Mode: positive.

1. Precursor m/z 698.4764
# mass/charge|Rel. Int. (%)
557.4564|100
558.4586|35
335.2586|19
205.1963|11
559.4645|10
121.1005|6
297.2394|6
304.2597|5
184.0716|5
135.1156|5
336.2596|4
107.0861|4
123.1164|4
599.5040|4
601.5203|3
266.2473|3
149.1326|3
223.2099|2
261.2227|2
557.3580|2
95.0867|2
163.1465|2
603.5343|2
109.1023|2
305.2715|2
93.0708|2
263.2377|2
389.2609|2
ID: Level 3: PE 33:4 | C38H68NO8P | [M+H]+. RT = 9.9 min.
Assigned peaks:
557.4564 C36H61O4+
335.2586 C21H35O3+
205.1963 C15H25+
121.1005 C9H13+
107.0861 C8H11+

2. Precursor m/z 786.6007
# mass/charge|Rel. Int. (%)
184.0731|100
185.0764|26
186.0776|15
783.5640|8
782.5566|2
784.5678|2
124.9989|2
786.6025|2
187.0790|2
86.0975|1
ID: Fragments are those of a phosphatidylcholine. Mass fits PC 36:2, C44H84NO8P, as [M+H]+. Only the total of carbons and double bonds is known. RT = 10.6 min.
Assigned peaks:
786.6025 C44H85NO8P+ (precursor)
184.0731 C5H15NO4P+

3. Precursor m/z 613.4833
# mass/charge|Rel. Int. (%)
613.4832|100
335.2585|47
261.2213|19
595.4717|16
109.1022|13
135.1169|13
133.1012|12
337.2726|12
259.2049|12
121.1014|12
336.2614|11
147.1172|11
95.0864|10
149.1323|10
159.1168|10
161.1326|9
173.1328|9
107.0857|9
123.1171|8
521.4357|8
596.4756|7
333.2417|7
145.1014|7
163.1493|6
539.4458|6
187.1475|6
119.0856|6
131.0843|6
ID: Ion C39H65O5+, likely [M+H]+ of C39H64O5; structure open. Class: Glycerolipids. (p = 0.96). RT = 9.6 min.
Assigned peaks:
613.4832 C39H65O5+ (precursor)
595.4717 C39H63O4+ (H2O lost)
539.4458 C36H59O3+ (C3H6O2 lost)
521.4357 C36H57O2+ (C3H8O3 lost)
337.2726 C21H37O3+
335.2585 C21H35O3+
333.2417 C21H33O3+
261.2213 C18H29O+
259.2049 C18H27O+
187.1475 C14H19+
173.1328 C13H17+
163.1493 C12H19+
161.1326 C12H17+
159.1168 C12H15+
149.1323 C11H17+
147.1172 C11H15+
145.1014 C11H13+
135.1169 C10H15+
133.1012 C10H13+
123.1171 C9H15+
121.1014 C9H13+
119.0856 C9H11+
109.1022 C8H13+
107.0857 C8H11+
95.0864 C7H11+

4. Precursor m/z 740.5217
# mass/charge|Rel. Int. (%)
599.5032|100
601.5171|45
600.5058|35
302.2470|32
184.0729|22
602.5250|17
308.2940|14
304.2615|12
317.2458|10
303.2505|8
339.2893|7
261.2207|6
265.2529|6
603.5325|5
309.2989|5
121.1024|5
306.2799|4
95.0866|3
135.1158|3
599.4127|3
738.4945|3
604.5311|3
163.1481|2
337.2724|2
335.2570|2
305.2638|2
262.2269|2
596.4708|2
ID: The ion is C41H75NO8P+. Class: Glycerophospholipids. (p = 0.98). RT = 9.6 min.
Assigned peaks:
602.5250 C39H70O4+•
601.5171 C39H69O4+
599.5032 C39H67O4+
339.2893 C21H39O3+
308.2940 C20H38NO+
302.2470 C20H32NO+
265.2529 C18H33O+
261.2207 C18H29O+
184.0729 C5H15NO4P+

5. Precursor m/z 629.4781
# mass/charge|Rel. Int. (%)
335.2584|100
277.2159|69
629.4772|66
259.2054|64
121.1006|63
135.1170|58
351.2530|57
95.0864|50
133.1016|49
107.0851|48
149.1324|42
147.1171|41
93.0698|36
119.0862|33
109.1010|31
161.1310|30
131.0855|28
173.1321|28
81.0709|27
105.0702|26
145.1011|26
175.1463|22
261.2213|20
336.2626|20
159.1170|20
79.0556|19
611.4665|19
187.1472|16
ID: The ion is C39H65O6+. (p = 0.93). RT = 9.6 min.
Assigned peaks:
629.4772 C39H65O6+ (precursor)
611.4665 C39H63O5+ (H2O lost)
351.2530 C21H35O4+
335.2584 C21H35O3+
277.2159 C18H29O2+
261.2213 C18H29O+
259.2054 C18H27O+
173.1321 C13H17+
159.1170 C12H15+
149.1324 C11H17+
147.1171 C11H15+
145.1011 C11H13+
135.1170 C10H15+
133.1016 C10H13+
131.0855 C10H11+
121.1006 C9H13+
119.0862 C9H11+
109.1010 C8H13+
107.0851 C8H11+
105.0702 C8H9+
95.0864 C7H11+
93.0698 C7H9+
81.0709 C6H9+

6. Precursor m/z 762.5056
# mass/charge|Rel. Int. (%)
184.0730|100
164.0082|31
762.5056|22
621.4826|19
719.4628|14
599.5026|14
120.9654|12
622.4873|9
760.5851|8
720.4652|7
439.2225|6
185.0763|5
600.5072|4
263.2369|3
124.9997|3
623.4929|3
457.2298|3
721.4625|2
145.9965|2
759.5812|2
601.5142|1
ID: The ion is C41H74NNaO8P+. Class: Glycerophospholipids. (p = 0.95). RT = 10.8 min.
Assigned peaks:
762.5056 C41H74NNaO8P+ (precursor)
719.4628 C39H69NaO8P+ (C2H5N lost)
439.2225 C21H37NaO6P+
164.0082 C2H8NNaO4P+

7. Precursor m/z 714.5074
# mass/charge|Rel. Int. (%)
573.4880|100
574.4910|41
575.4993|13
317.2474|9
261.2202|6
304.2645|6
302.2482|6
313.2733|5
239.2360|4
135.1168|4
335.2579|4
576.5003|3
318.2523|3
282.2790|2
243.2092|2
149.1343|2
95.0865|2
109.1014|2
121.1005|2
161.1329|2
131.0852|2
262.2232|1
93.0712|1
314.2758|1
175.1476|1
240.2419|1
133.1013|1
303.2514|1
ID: PE 34:3, C39H72NO8P, [M+H]+; phosphatidylethanolamine by its class-specific fragments. RT = 9.5 min.
Assigned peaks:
573.4880 C37H65O4+
317.2474 C21H33O2+
313.2733 C19H37O3+
304.2645 C20H34NO+
302.2482 C20H32NO+

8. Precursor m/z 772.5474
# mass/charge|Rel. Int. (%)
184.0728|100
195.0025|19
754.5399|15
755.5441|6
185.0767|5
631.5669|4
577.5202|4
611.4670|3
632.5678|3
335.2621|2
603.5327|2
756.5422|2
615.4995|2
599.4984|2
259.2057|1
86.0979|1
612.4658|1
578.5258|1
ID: Ion C42H79NO9P+, likely [M+H]+ of C42H78NO9P; structure open. Class: Glycerophospholipids. (p = 0.91). RT = 9.1 min.
Assigned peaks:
754.5399 C42H77NO8P+ (H2O lost)
631.5669 C41H75O4+
577.5202 C37H69O4+
184.0728 C5H15NO4P+

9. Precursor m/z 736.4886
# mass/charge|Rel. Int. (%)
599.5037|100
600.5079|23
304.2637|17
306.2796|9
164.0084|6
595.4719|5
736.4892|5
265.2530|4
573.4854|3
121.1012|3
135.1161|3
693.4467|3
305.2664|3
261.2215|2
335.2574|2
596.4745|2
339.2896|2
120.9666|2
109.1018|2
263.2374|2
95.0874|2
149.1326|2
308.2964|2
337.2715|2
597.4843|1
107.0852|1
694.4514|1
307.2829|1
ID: Ion C39H72NNaO8P+, likely [M+Na]+ of C39H72NO8P; structure open. Class: Glycerophospholipids. (p = 0.95). RT = 11.1 min.
Assigned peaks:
736.4892 C39H72NNaO8P+ (precursor)
599.5037 C37H68NaO4+
306.2796 C20H36NO+
304.2637 C20H34NO+
164.0084 C2H8NNaO4P+

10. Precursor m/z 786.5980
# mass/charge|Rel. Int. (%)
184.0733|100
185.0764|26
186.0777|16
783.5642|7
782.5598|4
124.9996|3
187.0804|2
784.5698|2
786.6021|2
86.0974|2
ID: [M+H]+ of PC 36:2, C44H84NO8P (rule-based lipid annotation). RT = 10.6 min.
Assigned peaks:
786.6021 C44H85NO8P+ (precursor)
184.0733 C5H15NO4P+

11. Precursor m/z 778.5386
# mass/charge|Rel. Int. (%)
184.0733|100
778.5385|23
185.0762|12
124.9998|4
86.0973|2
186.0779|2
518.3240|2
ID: [M+H]+ of PC 36:6, C44H76NO8P (rule-based lipid annotation). RT = 9.8 min.
Assigned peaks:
778.5385 C44H77NO8P+ (precursor)
184.0733 C5H15NO4P+

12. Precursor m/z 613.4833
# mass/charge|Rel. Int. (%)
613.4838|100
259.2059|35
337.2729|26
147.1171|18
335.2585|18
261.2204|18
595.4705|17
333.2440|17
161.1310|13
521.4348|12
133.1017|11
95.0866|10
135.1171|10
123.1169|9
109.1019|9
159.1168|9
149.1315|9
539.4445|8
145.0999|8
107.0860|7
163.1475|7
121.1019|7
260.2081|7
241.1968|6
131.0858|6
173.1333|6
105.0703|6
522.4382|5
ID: Ion C39H65O5+, likely [M+H]+ of C39H64O5; structure open. Class: Glycerolipids. (p = 0.95). RT = 10.2 min.
Assigned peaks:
613.4838 C39H65O5+ (precursor)
595.4705 C39H63O4+ (H2O lost)
539.4445 C36H59O3+ (C3H6O2 lost)
521.4348 C36H57O2+ (C3H8O3 lost)
337.2729 C21H37O3+
335.2585 C21H35O3+
333.2440 C21H33O3+
261.2204 C18H29O+
259.2059 C18H27O+
241.1968 C18H25+
173.1333 C13H17+
163.1475 C12H19+
159.1168 C12H15+
147.1171 C11H15+
135.1171 C10H15+
133.1017 C10H13+
131.0858 C10H11+
123.1169 C9H15+
121.1019 C9H13+
109.1019 C8H13+
107.0860 C8H11+
105.0703 C8H9+
95.0866 C7H11+

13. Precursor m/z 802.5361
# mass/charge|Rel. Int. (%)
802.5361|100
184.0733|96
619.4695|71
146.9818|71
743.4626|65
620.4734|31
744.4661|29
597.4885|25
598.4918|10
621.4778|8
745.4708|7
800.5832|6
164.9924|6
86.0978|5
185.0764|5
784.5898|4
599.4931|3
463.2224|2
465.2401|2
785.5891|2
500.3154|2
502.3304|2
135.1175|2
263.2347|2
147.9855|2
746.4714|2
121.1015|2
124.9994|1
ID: The ion is C44H78NNaO8P+. Class: Glycerophospholipids. (p = 0.94). RT = 10.4 min.
Assigned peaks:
802.5361 C44H78NNaO8P+ (precursor)
743.4626 C41H69NaO8P+ (C3H9N lost)
164.9924 C2H7NaO5P+
146.9818 C2H5NaO4P+

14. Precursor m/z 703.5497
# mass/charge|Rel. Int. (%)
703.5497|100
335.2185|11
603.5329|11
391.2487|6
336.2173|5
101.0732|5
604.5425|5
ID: No confident match or formula. RT = 11.1 min

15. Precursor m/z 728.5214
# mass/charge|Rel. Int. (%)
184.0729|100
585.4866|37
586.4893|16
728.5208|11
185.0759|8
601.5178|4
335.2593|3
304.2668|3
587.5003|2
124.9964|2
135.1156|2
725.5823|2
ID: Lipid: PC 32:3 (C40H74NO8P, [M+H]+). RT = 10.6 min.
Assigned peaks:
728.5208 C40H75NO8P+ (precursor)
601.5178 C39H69O4+
585.4866 C38H65O4+
184.0729 C5H15NO4P+

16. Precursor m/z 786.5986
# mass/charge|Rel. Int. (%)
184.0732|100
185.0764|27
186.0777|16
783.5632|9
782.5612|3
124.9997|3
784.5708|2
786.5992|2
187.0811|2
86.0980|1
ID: phosphatidylcholine; PC 36:2; C44H84NO8P; [M+H]+. RT = 10.5 min.
Assigned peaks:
786.5992 C44H85NO8P+ (precursor)
184.0732 C5H15NO4P+

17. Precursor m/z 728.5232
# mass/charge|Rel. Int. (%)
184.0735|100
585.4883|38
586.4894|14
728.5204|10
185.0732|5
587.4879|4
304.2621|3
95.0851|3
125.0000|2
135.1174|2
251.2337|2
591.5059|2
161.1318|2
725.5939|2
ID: Level 3: PC 32:3 | C40H74NO8P | [M+H]+. RT = 10.6 min.
Assigned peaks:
728.5204 C40H75NO8P+ (precursor)
585.4883 C38H65O4+
184.0735 C5H15NO4P+

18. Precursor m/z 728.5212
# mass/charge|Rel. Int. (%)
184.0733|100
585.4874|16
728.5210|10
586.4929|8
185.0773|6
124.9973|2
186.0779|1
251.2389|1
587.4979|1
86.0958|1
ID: Lipid: PC 32:3 (C40H74NO8P, [M+H]+). RT = 10.4 min.
Assigned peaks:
728.5210 C40H75NO8P+ (precursor)
585.4874 C38H65O4+
184.0733 C5H15NO4P+

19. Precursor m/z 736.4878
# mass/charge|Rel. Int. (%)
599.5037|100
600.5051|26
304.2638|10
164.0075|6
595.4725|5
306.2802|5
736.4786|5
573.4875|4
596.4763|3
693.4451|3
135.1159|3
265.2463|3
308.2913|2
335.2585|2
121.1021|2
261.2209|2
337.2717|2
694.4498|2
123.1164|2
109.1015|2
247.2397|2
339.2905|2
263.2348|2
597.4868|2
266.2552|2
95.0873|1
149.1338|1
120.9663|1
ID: Ion C39H72NNaO8P+, likely [M+Na]+ of C39H72NO8P; structure open. Class: Glycerophospholipids. (p = 0.96). RT = 11.4 min.
Assigned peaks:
599.5037 C37H68NaO4+
306.2802 C20H36NO+
304.2638 C20H34NO+

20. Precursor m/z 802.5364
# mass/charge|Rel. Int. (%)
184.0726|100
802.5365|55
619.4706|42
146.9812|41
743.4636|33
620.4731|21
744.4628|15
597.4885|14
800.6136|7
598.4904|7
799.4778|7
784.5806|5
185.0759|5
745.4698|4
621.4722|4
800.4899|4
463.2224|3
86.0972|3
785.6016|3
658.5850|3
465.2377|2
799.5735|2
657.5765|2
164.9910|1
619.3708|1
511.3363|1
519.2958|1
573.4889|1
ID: The ion is C44H78NNaO8P+. Class: Glycerophospholipids. (p = 0.94). RT = 10.9 min.
Assigned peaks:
802.5365 C44H78NNaO8P+ (precursor)
743.4636 C41H69NaO8P+ (C3H9N lost)
184.0726 C9H12O4+•
146.9812 C2H5NaO4P+

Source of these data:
Source given for the study: food metagenome
Acquired on: maXis
Material: food
Extract: ethanol-water
Method: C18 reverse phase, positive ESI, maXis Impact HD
Dataset: GFOP - Food - Plate1-26;28
